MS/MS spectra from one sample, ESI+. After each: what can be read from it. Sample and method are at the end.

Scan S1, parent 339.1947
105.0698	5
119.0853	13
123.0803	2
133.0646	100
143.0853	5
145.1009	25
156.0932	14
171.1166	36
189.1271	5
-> Ion formula C22H27O3+; adduct and structure open. Likely class: Benzene and substituted derivatives. Estimated probability 1.00. RT 278 s.
Annotated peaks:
- 189.1271 = C13H17O+
- 171.1166 = C13H15+
- 156.0932 = C12H12+•
- 145.1009 = C11H13+
- 143.0853 = C11H11+
- 133.0646 = C9H9O+
- 119.0853 = C9H11+
- 105.0698 = C8H9+

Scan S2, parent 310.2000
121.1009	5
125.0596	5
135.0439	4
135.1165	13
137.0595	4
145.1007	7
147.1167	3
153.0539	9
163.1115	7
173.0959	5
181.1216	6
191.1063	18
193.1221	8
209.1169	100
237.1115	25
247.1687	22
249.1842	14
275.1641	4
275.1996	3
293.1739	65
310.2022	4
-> Likely formula C17H24O4 ([M+NH4]+, ion C17H28NO4+). Estimated probability 0.73. RT 279 s.
Annotated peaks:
- 310.2022 = C17H28NO4+ precursor
- 293.1739 = C17H25O4+ (loss of NH3)
- 275.1641 = C17H23O3+ (loss of H2O + NH3)
- 249.1842 = C16H25O2+ (loss of CH3NO2)
- 247.1687 = C16H23O2+ (loss of CH5NO2)
- 237.1115 = C13H17O4+ (loss of C4H11N)
- 209.1169 = C12H17O3+
- 193.1221 = C12H17O2+
- 191.1063 = C12H15O2+
- 181.1216 = C11H17O2+
- 163.1115 = C11H15O+
- 153.0539 = C8H9O3+
- 145.1007 = C11H13+
- 135.1165 = C10H15+
- 135.0439 = C8H7O2+
- 125.0596 = C7H9O2+
- 121.1009 = C9H13+

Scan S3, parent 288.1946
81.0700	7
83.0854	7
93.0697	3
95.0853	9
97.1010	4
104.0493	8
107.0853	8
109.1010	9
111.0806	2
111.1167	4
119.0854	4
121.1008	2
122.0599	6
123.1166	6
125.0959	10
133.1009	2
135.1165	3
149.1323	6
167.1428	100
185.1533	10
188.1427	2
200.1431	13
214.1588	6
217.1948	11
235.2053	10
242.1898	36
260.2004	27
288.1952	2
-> Ion formula C18H26NO2+; adduct and structure open. Estimated probability 0.99. RT 281 s.
Annotated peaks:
- 288.1952 = C18H26NO2+ precursor
- 260.2004 = C17H26NO+ (loss of CO)
- 242.1898 = C17H24N+ (loss of CH2O2)
- 217.1948 = C16H25+ (loss of C2HNO2)
- 214.1588 = C15H20N+ (loss of C3H6O2)
- 200.1431 = C14H18N+ (loss of C4H8O2)
- 185.1533 = C11H21O2+
- 167.1428 = C11H19O+
- 149.1323 = C11H17+
- 125.0959 = C8H13O+
- 123.1166 = C9H15+
- 122.0599 = C7H8NO+
- 119.0854 = C9H11+
- 111.1167 = C8H15+
- 109.1010 = C8H13+
- 107.0853 = C8H11+
- 104.0493 = C7H6N+
- 97.1010 = C7H13+
- 95.0853 = C7H11+
- 83.0854 = C6H11+
- 81.0700 = C6H9+

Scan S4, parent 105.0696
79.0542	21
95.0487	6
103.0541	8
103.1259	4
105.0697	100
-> Ion formula C8H9+; adduct and structure open. Estimated probability 1.00. RT 286 s.
Annotated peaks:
- 105.0697 = C8H9+ precursor
- 79.0542 = C6H7+ (loss of C2H2)

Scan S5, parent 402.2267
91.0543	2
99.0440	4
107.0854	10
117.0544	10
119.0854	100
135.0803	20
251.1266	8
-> Ion formula C23H32NO5+; adduct and structure open. Estimated probability 0.93. RT 287 s.
Annotated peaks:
- 251.1266 = C14H19O4+
- 135.0803 = C9H11O+
- 119.0854 = C9H11+
- 117.0544 = C5H9O3+
- 107.0854 = C8H11+
- 99.0440 = C5H7O2+

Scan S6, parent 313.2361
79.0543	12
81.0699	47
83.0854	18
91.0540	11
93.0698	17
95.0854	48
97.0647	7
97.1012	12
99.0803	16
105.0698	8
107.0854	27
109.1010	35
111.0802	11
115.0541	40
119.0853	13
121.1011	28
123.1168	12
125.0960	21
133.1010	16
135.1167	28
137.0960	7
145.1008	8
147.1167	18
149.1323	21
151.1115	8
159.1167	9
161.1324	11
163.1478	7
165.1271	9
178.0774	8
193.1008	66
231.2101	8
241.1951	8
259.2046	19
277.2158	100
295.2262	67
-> Ion formula C18H33O4+; adduct and structure open. Estimated probability 1.00. RT 288 s.
Annotated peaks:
- 295.2262 = C18H31O3+ (loss of H2O)
- 277.2158 = C18H29O2+ (loss of 2 H2O)
- 259.2046 = C18H27O+ (loss of 3 H2O)
- 241.1951 = C18H25+ (loss of H8O4)
- 231.2101 = C17H27+ (loss of CH6O4)
- 165.1271 = C11H17O+
- 163.1478 = C12H19+
- 161.1324 = C12H17+
- 159.1167 = C12H15+
- 151.1115 = C10H15O+
- 149.1323 = C11H17+
- 147.1167 = C11H15+
- 145.1008 = C11H13+
- 137.0960 = C9H13O+
- 135.1167 = C10H15+
- 133.1010 = C10H13+
- 125.0960 = C8H13O+
- 123.1168 = C9H15+
- 121.1011 = C9H13+
- 119.0853 = C9H11+
- 115.0541 = C9H7+
- 111.0802 = C7H11O+
- 109.1010 = C8H13+
- 107.0854 = C8H11+
- 105.0698 = C8H9+
- 99.0803 = C6H11O+
- 97.1012 = C7H13+
- 97.0647 = C6H9O+
- 95.0854 = C7H11+
- 93.0698 = C7H9+
- 91.0540 = C7H7+
- 83.0854 = C6H11+
- 81.0699 = C6H9+
- 79.0543 = C6H7+

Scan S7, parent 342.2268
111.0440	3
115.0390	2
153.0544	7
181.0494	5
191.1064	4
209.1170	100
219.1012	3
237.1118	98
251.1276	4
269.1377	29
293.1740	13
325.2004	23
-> Likely formula C18H28O5 ([M+NH4]+, ion C18H32NO5+). Estimated probability 0.95. RT 292 s.
Annotated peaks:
- 325.2004 = C18H29O5+ (loss of NH3)
- 293.1740 = C17H25O4+ (loss of CH7NO)
- 269.1377 = C14H21O5+ (loss of C4H11N)
- 209.1170 = C12H17O3+
- 181.0494 = C9H9O4+
- 153.0544 = C8H9O3+

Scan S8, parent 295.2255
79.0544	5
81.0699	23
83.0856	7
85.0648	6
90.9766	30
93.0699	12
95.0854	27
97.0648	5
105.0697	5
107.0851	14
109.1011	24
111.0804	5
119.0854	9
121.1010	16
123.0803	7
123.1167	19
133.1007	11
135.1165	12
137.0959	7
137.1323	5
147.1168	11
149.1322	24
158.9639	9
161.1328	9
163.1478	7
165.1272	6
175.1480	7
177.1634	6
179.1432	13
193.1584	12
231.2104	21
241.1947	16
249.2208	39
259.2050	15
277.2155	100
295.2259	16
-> Likely formula C18H30O3 ([M+H]+, ion C18H31O3+). Estimated probability 0.87. RT 293 s.
Candidates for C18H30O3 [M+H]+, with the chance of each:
- 13-(3-oxocyclopenten-1-yl)tridecanoic acid, O=C(O)CCCCCCCCCCCCC1=CC(=O)CC1 0.08
- CCCCCC1=C(CCCCCCCC(=O)O)CCC1=O (in silico) 0.04
- 8-((1R,5S)-2-oxo-5-pentylcyclopent-3-en-1-yl)octanoic acid, CCCCCC1C=CC(=O)C1CCCCCCCC(=O)O 0.04
- other 0.84
Annotated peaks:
- 295.2259 = C18H31O3+ precursor
- 277.2155 = C18H29O2+ (loss of H2O)
- 259.2050 = C18H27O+ (loss of 2 H2O)
- 249.2208 = C17H29O+ (loss of CH2O2)
- 241.1947 = C18H25+ (loss of 3 H2O)
- 231.2104 = C17H27+ (loss of CH2O2 + H2O)
- 193.1584 = C13H21O+
- 179.1432 = C12H19O+
- 177.1634 = C13H21+
- 175.1480 = C13H19+
- 165.1272 = C11H17O+
- 163.1478 = C12H19+
- 161.1328 = C12H17+
- 149.1322 = C11H17+
- 147.1168 = C11H15+
- 137.1323 = C10H17+
- 137.0959 = C9H13O+
- 135.1165 = C10H15+
- 133.1007 = C10H13+
- 123.1167 = C9H15+
- 123.0803 = C8H11O+
- 121.1010 = C9H13+
- 119.0854 = C9H11+
- 111.0804 = C7H11O+
- 109.1011 = C8H13+
- 107.0851 = C8H11+
- 105.0697 = C8H9+
- 97.0648 = C6H9O+
- 95.0854 = C7H11+
- 93.0699 = C7H9+
- 85.0648 = C5H9O+
- 83.0856 = C6H11+
- 81.0699 = C6H9+
- 79.0544 = C6H7+

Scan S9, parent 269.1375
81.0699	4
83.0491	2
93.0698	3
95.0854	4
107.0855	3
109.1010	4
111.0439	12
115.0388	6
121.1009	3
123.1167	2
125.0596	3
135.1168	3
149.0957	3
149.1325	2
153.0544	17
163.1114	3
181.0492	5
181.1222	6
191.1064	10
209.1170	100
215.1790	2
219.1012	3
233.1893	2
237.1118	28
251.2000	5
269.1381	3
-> Ion formula C14H21O5+; adduct and structure open. Estimated probability 1.00. RT 293 s.
Annotated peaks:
- 269.1381 = C14H21O5+ precursor
- 237.1118 = C13H17O4+ (loss of CH4O)
- 209.1170 = C12H17O3+ (loss of C2H4O2)
- 191.1064 = C12H15O2+ (loss of C2H6O3)
- 181.1222 = C11H17O2+ (loss of C3H4O3)
- 181.0492 = C9H9O4+ (loss of C5H12O)
- 153.0544 = C8H9O3+
- 115.0388 = C5H7O3+
- 111.0439 = C6H7O2+
- 95.0854 = C7H11+

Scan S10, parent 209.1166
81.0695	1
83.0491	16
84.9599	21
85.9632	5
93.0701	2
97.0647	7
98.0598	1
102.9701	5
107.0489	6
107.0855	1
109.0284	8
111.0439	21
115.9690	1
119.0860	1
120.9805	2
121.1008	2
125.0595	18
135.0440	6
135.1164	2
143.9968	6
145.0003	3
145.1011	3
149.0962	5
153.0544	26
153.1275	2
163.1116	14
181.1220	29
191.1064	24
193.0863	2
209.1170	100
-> Ion formula C12H17O3+; adduct and structure open. Estimated probability 0.99. RT 293 s.
Annotated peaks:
- 209.1170 = C12H17O3+ precursor
- 193.0863 = C11H13O3+ (loss of CH4)
- 191.1064 = C12H15O2+ (loss of H2O)
- 181.1220 = C11H17O2+ (loss of CO)
- 163.1116 = C11H15O+ (loss of CH2O2)
- 153.1275 = C10H17O+ (loss of C2O2)
- 153.0544 = C8H9O3+ (loss of C4H8)
- 149.0962 = C10H13O+ (loss of C2H4O2)
- 145.1011 = C11H13+ (loss of CH2O2 + H2O)
- 135.1164 = C10H15+ (loss of C2H2O3)
- 135.0440 = C8H7O2+ (loss of C4H10O)
- 125.0595 = C7H9O2+ (loss of C5H8O)
- 121.1008 = C9H13+ (loss of C3H4O3)
- 119.0860 = C9H11+ (loss of C3H6O3)
- 111.0439 = C6H7O2+ (loss of C6H10O)
- 109.0284 = C6H5O2+
- 107.0855 = C8H11+
- 107.0489 = C7H7O+
- 97.0647 = C6H9O+
- 93.0701 = C7H9+
- 83.0491 = C5H7O+

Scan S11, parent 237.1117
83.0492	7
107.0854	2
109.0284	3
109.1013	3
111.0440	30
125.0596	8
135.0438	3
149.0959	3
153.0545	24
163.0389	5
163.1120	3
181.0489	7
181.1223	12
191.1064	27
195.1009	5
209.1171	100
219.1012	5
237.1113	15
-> Ion formula C13H17O4+; adduct and structure open. Estimated probability 0.99. RT 293 s.
Annotated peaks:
- 237.1113 = C13H17O4+ precursor
- 219.1012 = C13H15O3+ (loss of H2O)
- 209.1171 = C12H17O3+ (loss of CO)
- 195.1009 = C11H15O3+ (loss of C2H2O)
- 191.1064 = C12H15O2+ (loss of CH2O2)
- 181.1223 = C11H17O2+ (loss of C2O2)
- 181.0489 = C9H9O4+ (loss of C4H8)
- 163.0389 = C9H7O3+ (loss of C4H10O)
- 153.0545 = C8H9O3+ (loss of C5H8O)
- 125.0596 = C7H9O2+
- 111.0440 = C6H7O2+
- 83.0492 = C5H7O+

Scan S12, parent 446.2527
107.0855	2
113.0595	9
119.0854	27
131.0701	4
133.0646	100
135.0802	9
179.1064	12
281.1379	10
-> Ion formula C25H36NO6+; adduct and structure open. Estimated probability 0.99. RT 296 s.
Annotated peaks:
- 281.1379 = C15H21O5+
- 179.1064 = C11H15O2+
- 135.0802 = C9H11O+
- 133.0646 = C9H9O+
- 119.0854 = C9H11+
- 113.0595 = C6H9O2+

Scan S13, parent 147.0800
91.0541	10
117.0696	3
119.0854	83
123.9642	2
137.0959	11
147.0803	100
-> Ion formula C10H11O+; adduct and structure open. Likely class: Benzene and substituted derivatives. Estimated probability 1.00. RT 298 s.
Annotated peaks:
- 147.0803 = C10H11O+ precursor
- 119.0854 = C9H11+ (loss of CO)
- 91.0541 = C7H7+ (loss of C3H4O)

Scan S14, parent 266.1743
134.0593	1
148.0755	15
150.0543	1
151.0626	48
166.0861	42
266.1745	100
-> Likely formula C15H23NO3 ([M+H]+, ion C15H24NO3+). Likely class: Benzene and substituted derivatives. Estimated probability 1.00. RT 300 s.
Candidates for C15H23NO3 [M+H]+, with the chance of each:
- 2-butoxyethyl 4-(dimethylamino)benzoate, CCCCOCCOC(=O)c1ccc(N(C)C)cc1 0.46
- 6-hydroxyhexyl 4-(dimethylamino)benzoate, CN(C)c1ccc(C(=O)OCCCCCCO)cc1 0.23
- other 0.31
Annotated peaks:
- 266.1745 = C15H24NO3+ precursor
- 166.0861 = C9H12NO2+
- 151.0626 = C8H9NO2+•
- 148.0755 = C9H10NO+

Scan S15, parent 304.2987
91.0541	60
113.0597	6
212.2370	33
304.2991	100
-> [M]+ of C21H38N: Benzododecinium, CCCCCCCCCCCC[N+](C)(C)Cc1ccccc1, or an isomer much like it. Likely class: Benzene and substituted derivatives. Estimated probability 0.97. RT 300 s.
Candidates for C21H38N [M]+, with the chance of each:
- Benzododecinium, CCCCCCCCCCCC[N+](C)(C)Cc1ccccc1 0.97
- other 0.03
Annotated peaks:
- 304.2991 = C21H38N+ precursor
- 212.2370 = C14H30N+ (loss of C7H8)
- 91.0541 = C7H7+

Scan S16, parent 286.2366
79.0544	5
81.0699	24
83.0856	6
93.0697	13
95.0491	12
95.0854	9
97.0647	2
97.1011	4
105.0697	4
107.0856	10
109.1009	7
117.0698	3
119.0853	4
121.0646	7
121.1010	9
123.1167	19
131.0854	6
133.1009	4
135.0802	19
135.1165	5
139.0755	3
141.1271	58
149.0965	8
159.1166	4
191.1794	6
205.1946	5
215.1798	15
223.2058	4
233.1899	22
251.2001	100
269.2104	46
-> Likely formula C16H28O3 ([M+NH4]+, ion C16H32NO3+). Estimated probability 0.97. RT 301 s.
Annotated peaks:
- 269.2104 = C16H29O3+ (loss of NH3)
- 251.2001 = C16H27O2+ (loss of H2O + NH3)
- 233.1899 = C16H25O+ (loss of 2 H2O + NH3)
- 215.1798 = C16H23+ (loss of H9NO3)
- 205.1946 = C15H25+ (loss of CH7NO3)
- 191.1794 = C14H23+ (loss of C2H9NO3)
- 149.0965 = C10H13O+
- 141.1271 = C9H17O+
- 135.1165 = C10H15+
- 135.0802 = C9H11O+
- 133.1009 = C10H13+
- 131.0854 = C10H11+
- 123.1167 = C9H15+
- 121.1010 = C9H13+
- 121.0646 = C8H9O+
- 119.0853 = C9H11+
- 109.1009 = C8H13+
- 107.0856 = C8H11+
- 95.0854 = C7H11+
- 95.0491 = C6H7O+
- 93.0697 = C7H9+
- 83.0856 = C6H11+
- 81.0699 = C6H9+
- 79.0544 = C6H7+

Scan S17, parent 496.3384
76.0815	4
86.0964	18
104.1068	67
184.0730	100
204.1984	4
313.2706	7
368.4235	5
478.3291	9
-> Lipid: LPC 16:0 (C24H50NO7P, [M+H]+). RT 302 s.
Annotated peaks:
- 478.3291 = C24H49NO6P+ (loss of H2O)
- 184.0730 = C5H15NO4P+
- 104.1068 = C5H14NO+
- 86.0964 = C5H12N+

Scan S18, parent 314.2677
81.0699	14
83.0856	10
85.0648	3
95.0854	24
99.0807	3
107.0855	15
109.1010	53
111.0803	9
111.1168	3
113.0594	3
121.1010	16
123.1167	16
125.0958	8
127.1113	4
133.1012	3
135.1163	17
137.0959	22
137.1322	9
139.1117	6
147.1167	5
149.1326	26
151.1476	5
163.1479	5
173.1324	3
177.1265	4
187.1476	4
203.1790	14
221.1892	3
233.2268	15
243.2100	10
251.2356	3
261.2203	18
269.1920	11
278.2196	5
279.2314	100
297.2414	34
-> Ion formula C18H36NO3+; adduct and structure open. Estimated probability 1.00. RT 303 s.
Annotated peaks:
- 297.2414 = C18H33O3+ (loss of NH3)
- 279.2314 = C18H31O2+ (loss of H2O + NH3)
- 261.2203 = C18H29O+ (loss of 2 H2O + NH3)
- 243.2100 = C18H27+ (loss of H9NO3)
- 233.2268 = C17H29+ (loss of CH7NO3)
- 203.1790 = C15H23+
- 163.1479 = C12H19+
- 151.1476 = C11H19+
- 149.1326 = C11H17+
- 147.1167 = C11H15+
- 139.1117 = C9H15O+
- 137.1322 = C10H17+
- 137.0959 = C9H13O+
- 135.1163 = C10H15+
- 125.0958 = C8H13O+
- 123.1167 = C9H15+
- 121.1010 = C9H13+
- 111.0803 = C7H11O+
- 109.1010 = C8H13+
- 107.0855 = C8H11+
- 95.0854 = C7H11+
- 83.0856 = C6H11+
- 81.0699 = C6H9+

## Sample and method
Organism: Homo sapiens
Mass spectrometer: Q Exactive
Sample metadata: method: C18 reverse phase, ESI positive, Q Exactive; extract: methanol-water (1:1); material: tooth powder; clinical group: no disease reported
Dataset: phase2 1000 teeth
Accession: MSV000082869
